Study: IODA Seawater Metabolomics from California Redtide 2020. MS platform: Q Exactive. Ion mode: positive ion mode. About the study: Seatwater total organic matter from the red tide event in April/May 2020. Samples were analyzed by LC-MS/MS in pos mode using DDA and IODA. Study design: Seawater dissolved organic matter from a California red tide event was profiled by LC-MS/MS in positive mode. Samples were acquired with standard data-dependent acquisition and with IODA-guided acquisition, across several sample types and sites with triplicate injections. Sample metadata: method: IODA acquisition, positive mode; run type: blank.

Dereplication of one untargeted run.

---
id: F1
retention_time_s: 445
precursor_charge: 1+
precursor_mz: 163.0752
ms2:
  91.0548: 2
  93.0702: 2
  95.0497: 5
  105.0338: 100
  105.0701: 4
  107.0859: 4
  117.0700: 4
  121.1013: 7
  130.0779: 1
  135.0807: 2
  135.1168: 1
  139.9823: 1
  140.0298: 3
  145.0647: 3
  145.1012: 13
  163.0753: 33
Ion formula C10H11O2+; adduct and structure open.

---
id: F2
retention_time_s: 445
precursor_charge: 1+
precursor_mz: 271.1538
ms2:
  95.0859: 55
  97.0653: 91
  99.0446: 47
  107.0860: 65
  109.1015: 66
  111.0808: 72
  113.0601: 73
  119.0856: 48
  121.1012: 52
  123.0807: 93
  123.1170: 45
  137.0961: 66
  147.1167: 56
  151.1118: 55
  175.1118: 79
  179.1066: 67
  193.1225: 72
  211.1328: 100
Ion C14H23O5+, likely [M+H]+ of C14H22O5; structure open.

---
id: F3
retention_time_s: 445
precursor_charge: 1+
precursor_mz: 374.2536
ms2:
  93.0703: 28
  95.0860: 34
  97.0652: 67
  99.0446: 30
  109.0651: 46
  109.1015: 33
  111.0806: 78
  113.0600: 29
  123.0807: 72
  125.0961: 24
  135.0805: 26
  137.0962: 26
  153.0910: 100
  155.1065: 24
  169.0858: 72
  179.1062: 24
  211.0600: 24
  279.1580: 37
Ion C19H36NO6+, likely [M+NH4]+ of C19H32O6; structure open.

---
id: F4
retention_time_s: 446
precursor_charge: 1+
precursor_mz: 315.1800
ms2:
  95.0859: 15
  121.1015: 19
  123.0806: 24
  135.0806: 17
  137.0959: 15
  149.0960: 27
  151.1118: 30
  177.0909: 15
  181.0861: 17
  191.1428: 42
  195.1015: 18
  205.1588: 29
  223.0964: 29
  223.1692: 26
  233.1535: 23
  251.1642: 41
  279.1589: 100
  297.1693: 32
Ion C16H27O6+, likely [M+H]+ of C16H26O6; structure open.

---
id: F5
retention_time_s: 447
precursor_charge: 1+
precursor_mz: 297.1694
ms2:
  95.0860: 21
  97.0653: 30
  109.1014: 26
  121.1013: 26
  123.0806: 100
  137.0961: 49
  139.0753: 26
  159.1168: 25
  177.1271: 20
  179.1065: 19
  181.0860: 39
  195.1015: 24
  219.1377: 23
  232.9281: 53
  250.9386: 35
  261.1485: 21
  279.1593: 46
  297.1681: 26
Assigned ions: 279.1593 C16H23O4+, 181.0860 C10H13O3+, 109.1014 C8H13+, 97.0653 C6H9O+. Ion formula C16H25O5+; adduct and structure open.

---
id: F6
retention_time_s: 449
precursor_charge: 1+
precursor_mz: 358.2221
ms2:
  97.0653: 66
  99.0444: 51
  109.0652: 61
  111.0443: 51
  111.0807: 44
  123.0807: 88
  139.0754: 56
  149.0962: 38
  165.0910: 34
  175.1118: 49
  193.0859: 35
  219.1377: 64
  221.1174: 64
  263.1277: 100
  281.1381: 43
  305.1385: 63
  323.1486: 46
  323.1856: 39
Assigned ions: 263.1277 C15H19O4+, 97.0653 C6H9O+. Ion C18H32NO6+, likely [M+NH4]+ of C18H28O6; structure open.

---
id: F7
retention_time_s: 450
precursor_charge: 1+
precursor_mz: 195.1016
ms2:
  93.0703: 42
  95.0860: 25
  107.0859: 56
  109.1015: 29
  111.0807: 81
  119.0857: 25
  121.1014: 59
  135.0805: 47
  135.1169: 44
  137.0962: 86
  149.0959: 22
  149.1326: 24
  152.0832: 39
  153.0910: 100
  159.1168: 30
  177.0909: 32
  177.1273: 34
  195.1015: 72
Ion formula C11H15O3+; adduct and structure open. May be an in-source fragment of F4.

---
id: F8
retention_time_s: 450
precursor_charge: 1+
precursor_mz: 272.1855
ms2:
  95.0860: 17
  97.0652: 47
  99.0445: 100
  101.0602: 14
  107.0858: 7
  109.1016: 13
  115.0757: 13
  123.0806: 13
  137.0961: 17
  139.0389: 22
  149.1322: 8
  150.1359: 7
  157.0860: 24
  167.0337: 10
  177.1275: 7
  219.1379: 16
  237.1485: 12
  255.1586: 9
Assigned ions: 99.0445 C5H7O2+, 97.0652 C6H9O+. Ion formula C14H26NO4+; adduct and structure open.
